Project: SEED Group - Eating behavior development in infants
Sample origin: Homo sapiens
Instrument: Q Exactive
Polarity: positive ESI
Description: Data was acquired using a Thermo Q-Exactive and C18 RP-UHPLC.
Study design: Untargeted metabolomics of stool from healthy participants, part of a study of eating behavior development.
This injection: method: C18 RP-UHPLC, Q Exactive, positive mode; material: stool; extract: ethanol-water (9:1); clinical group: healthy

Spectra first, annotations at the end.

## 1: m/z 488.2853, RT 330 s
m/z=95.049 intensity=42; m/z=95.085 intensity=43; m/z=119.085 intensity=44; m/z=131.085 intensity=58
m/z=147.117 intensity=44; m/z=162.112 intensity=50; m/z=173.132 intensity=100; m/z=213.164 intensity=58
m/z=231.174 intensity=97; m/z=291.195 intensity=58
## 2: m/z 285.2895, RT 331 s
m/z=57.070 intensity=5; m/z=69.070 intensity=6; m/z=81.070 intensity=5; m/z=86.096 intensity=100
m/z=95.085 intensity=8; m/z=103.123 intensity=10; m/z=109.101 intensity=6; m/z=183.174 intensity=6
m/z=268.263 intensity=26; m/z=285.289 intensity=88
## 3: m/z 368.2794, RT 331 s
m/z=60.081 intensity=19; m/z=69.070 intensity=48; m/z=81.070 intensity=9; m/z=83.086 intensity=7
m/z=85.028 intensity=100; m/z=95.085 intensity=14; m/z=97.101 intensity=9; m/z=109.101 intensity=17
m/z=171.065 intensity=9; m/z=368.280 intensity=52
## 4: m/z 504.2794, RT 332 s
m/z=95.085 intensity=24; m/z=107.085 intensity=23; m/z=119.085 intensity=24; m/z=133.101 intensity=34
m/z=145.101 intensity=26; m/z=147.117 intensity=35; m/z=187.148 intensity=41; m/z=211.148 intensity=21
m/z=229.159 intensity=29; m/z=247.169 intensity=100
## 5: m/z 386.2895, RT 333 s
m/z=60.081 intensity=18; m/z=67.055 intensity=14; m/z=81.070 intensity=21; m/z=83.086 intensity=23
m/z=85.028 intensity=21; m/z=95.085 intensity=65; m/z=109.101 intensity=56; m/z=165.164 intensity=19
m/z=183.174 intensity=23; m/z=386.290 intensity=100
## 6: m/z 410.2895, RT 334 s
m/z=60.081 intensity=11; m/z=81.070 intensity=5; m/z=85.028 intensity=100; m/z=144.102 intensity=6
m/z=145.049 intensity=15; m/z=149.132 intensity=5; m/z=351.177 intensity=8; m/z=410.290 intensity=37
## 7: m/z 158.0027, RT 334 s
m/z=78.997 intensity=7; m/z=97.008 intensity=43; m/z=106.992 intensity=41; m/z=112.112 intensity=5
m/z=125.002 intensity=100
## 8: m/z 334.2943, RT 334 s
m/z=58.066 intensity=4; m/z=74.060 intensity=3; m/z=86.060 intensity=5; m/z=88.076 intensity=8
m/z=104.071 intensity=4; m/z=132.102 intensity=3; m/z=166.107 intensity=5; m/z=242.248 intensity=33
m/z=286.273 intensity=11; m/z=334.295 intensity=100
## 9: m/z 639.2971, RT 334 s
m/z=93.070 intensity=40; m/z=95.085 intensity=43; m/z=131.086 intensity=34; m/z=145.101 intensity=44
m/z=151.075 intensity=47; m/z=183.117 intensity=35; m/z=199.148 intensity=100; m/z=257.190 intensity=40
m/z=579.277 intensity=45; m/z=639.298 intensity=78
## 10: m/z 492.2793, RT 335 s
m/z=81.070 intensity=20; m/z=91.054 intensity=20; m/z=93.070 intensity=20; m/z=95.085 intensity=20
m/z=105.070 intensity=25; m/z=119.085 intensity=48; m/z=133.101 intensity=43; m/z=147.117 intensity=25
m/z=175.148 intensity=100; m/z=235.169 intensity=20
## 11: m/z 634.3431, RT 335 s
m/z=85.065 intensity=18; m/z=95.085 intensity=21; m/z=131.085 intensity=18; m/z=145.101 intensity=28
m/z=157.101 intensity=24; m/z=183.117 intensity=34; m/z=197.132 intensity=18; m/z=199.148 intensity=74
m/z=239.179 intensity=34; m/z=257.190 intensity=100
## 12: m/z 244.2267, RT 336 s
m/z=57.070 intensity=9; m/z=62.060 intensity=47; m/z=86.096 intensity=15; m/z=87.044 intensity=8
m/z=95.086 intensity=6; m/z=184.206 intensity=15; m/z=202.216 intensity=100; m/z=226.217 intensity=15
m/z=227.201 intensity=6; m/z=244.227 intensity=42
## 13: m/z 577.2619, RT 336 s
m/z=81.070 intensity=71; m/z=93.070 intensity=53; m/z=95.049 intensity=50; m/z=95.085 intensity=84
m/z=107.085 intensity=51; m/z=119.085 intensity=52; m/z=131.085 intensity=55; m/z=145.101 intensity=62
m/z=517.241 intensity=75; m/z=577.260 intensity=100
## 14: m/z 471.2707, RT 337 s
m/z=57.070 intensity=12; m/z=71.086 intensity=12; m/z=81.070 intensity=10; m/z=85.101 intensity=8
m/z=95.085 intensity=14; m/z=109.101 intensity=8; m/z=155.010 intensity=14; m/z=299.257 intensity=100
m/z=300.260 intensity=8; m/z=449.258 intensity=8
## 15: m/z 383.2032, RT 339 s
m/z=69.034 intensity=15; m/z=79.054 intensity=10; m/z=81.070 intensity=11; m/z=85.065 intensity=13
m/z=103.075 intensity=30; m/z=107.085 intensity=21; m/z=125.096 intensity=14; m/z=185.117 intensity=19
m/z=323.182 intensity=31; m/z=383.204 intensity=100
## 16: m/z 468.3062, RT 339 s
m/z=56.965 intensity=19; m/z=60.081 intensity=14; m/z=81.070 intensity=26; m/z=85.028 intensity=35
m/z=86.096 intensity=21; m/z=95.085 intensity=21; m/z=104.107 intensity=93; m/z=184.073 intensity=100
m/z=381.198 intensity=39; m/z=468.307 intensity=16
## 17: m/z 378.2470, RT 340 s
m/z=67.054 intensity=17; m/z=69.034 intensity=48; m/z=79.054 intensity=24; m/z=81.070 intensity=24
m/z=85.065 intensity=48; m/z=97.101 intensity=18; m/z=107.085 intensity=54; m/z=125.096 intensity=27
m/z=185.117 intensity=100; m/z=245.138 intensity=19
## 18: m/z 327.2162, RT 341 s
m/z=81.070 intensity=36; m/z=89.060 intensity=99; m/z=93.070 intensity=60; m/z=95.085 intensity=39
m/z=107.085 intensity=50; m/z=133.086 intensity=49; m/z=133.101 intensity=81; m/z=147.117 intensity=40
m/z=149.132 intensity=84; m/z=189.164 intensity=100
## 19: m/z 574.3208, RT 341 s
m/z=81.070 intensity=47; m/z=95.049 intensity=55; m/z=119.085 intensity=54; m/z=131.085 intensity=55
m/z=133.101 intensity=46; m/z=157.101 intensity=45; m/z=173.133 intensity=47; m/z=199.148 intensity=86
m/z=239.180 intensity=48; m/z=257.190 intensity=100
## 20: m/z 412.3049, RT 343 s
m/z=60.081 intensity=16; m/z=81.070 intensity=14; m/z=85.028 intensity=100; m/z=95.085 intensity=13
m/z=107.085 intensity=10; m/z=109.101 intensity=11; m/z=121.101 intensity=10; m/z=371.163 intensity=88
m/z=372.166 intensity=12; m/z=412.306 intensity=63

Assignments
1 (488.2853): The ion is C24H42NO9+.
Peak assignments: 291.195: C18H27O3+ (C6H15NO6 lost); 231.174: C16H23O+; 213.164: C16H21+; 173.132: C13H17+; 162.112: C7H16NO3+; 147.117: C11H15+; 131.085: C10H11+; 119.085: C9H11+; 95.085: C7H11+; 95.049: C6H7O+
2 (285.2895): Likely formula C17H36N2O ([M+H]+, ion C17H37N2O+).
Peak assignments: 285.289: C17H37N2O+ precursor; 268.263: C17H34NO+ (NH3 lost); 183.174: C12H23O+ (C5H14N2 lost); 109.101: C8H13+ (C9H24N2O lost); 103.123: C5H15N2+ (C12H22O lost); 95.085: C7H11+ (C10H26N2O lost); 86.096: C5H12N+ (C12H25NO lost); 81.070: C6H9+; 69.070: C5H9+; 57.070: C4H9+
3 (368.2794): Lipid: CAR 14:2 (C21H37NO4, [M+H]+).
Peak assignments: 368.280: C21H38NO4+ precursor; 171.065: C8H11O4+ (C13H27N lost); 109.101: C8H13+; 97.101: C7H13+; 95.085: C7H11+; 85.028: C4H5O2+; 83.086: C6H11+; 81.070: C6H9+; 69.070: C5H9+; 60.081: C3H10N+
4 (504.2794): Likely formula C24H38O10 ([M+NH4]+, ion C24H42NO10+).
Peak assignments: 247.169: C16H23O2+; 229.159: C16H21O+; 211.148: C16H19+; 187.148: C14H19+; 147.117: C11H15+; 145.101: C11H13+; 119.085: C9H11+; 107.085: C8H11+; 95.085: C7H11+
5 (386.2895): The ion is C21H40NO5+.
Peak assignments: 386.290: C21H40NO5+ precursor; 183.174: C12H23O+; 165.164: C12H21+; 109.101: C8H13+; 95.085: C7H11+; 85.028: C4H5O2+; 83.086: C6H11+; 81.070: C6H9+; 67.055: C5H7+; 60.081: C3H10N+
6 (410.2895): CAR 16:3;O, C23H39NO5, [M+H]+; acylcarnitine by its class-specific fragments.
Peak assignments: 410.290: C23H40NO5+ precursor; 149.132: C11H17+; 145.049: C6H9O4+; 144.102: C7H14NO2+; 85.028: C4H5O2+; 81.070: C6H9+; 60.081: C3H10N+
7 (158.0027): Not annotated.
8 (334.2943): The ion is C18H40NO4+. (p = 0.99).
Peak assignments: 334.295: C18H40NO4+ precursor; 286.273: C17H36NO2+ (CH4O2 lost); 242.248: C15H32NO+ (C3H8O3 lost); 166.107: C6H16NO4+ (C12H24 lost); 132.102: C6H14NO2+; 104.071: C4H10NO2+; 88.076: C4H10NO+; 86.060: C4H8NO+; 74.060: C3H8NO+; 58.066: C3H8N+
9 (639.2971): Likely formula C30H48O13 ([M+Na]+, ion C30H48NaO13+). This ion alone may not settle the call.
Peak assignments: 639.298: C30H48NaO13+ precursor; 579.277: C28H44NaO11+ (C2H4O2 lost); 257.190: C18H25O+; 199.148: C15H19+; 183.117: C14H15+; 151.075: C9H11O2+; 145.101: C11H13+; 131.086: C10H11+; 95.085: C7H11+; 93.070: C7H9+
10 (492.2793): Likely formula C23H38O10 ([M+NH4]+, ion C23H42NO10+).
Peak assignments: 235.169: C15H23O2+; 175.148: C13H19+; 147.117: C11H15+; 119.085: C9H11+; 105.070: C8H9+; 95.085: C7H11+; 93.070: C7H9+; 91.054: C7H7+; 81.070: C6H9+
11 (634.3431): Likely formula C30H48O13 ([M+NH4]+, ion C30H52NO13+).
Peak assignments: 257.190: C18H25O+; 239.179: C18H23+; 199.148: C15H19+; 197.132: C15H17+; 183.117: C14H15+; 157.101: C12H13+; 145.101: C11H13+; 131.085: C10H11+; 95.085: C7H11+; 85.065: C5H9O+
12 (244.2267): N-acylethanolamine; NAE 12:0; C14H29NO2; [M+H]+.
Peak assignments: 244.227: C14H30NO2+ precursor; 227.201: C14H27O2+ (NH3 lost); 226.217: C14H28NO+ (H2O lost); 202.216: C12H28NO+ (C2H2O lost); 184.206: C12H26N+ (C2H4O2 lost); 95.086: C7H11+ (C7H19NO2 lost); 87.044: C4H7O2+ (C10H23N lost); 62.060: C2H8NO+ (C12H22O lost); 57.070: C4H9+ (C10H21NO2 lost)
13 (577.2619): Likely formula C28H42O11 ([M+Na]+, ion C28H42NaO11+). (p = 0.92).
Peak assignments: 577.260: C28H42NaO11+ precursor; 517.241: C26H38NaO9+ (C2H4O2 lost); 145.101: C11H13+; 131.085: C10H11+; 119.085: C9H11+; 107.085: C8H11+; 95.085: C7H11+; 95.049: C6H7O+; 93.070: C7H9+; 81.070: C6H9+
14 (471.2707): Lipid LPG 15:0 (C21H43O9P, [M+H]+); chains and positions are not fixed.
Peak assignments: 299.257: C18H35O3+ (C3H9O6P lost); 155.010: C3H8O5P+; 109.101: C8H13+; 95.085: C7H11+; 85.101: C6H13+; 81.070: C6H9+; 71.086: C5H11+; 57.070: C4H9+
15 (383.2032): Likely formula C18H32O7 ([M+Na]+, ion C18H32NaO7+). (p = 0.98).
Peak assignments: 383.204: C18H32NaO7+ precursor; 323.182: C16H28NaO5+ (C2H4O2 lost); 185.117: C10H17O3+ (C8H15NaO4 lost); 125.096: C8H13O+; 107.085: C8H11+; 103.075: C5H11O2+; 85.065: C5H9O+; 81.070: C6H9+; 79.054: C6H7+; 69.034: C4H5O+
16 (468.3062): Lipid: LPC 14:0 (C22H46NO7P, [M+H]+).
Peak assignments: 468.307: C22H47NO7P+ precursor; 184.073: C5H15NO4P+; 104.107: C5H14NO+; 95.085: C7H11+; 86.096: C5H12N+; 85.028: C4H5O2+; 81.070: C6H9+; 60.081: C3H10N+
17 (378.2470): Likely formula C18H32O7 ([M+NH4]+, ion C18H36NO7+). (p = 0.99).
Peak assignments: 245.138: C12H21O5+ (C6H15NO2 lost); 185.117: C10H17O3+ (C8H19NO4 lost); 125.096: C8H13O+; 107.085: C8H11+; 97.101: C7H13+; 85.065: C5H9O+; 81.070: C6H9+; 79.054: C6H7+; 69.034: C4H5O+; 67.054: C5H7+
18 (327.2162): Likely formula C18H30O5 ([M+H]+, ion C18H31O5+).
Peak assignments: 189.164: C14H21+ (C4H10O5 lost); 149.132: C11H17+ (C7H14O5 lost); 147.117: C11H15+ (C7H16O5 lost); 107.085: C8H11+; 95.085: C7H11+; 93.070: C7H9+; 81.070: C6H9+
19 (574.3208): Likely formula C28H44O11 ([M+NH4]+, ion C28H48NO11+).
Peak assignments: 257.190: C18H25O+; 239.180: C18H23+; 199.148: C15H19+; 173.133: C13H17+; 157.101: C12H13+; 131.085: C10H11+; 119.085: C9H11+; 95.049: C6H7O+; 81.070: C6H9+
20 (412.3049): Level 3: CAR 16:2;O | C23H41NO5 | [M+H]+.
Peak assignments: 412.306: C23H42NO5+ precursor; 109.101: C8H13+; 107.085: C8H11+; 95.085: C7H11+; 85.028: C4H5O2+; 81.070: C6H9+; 60.081: C3H10N+
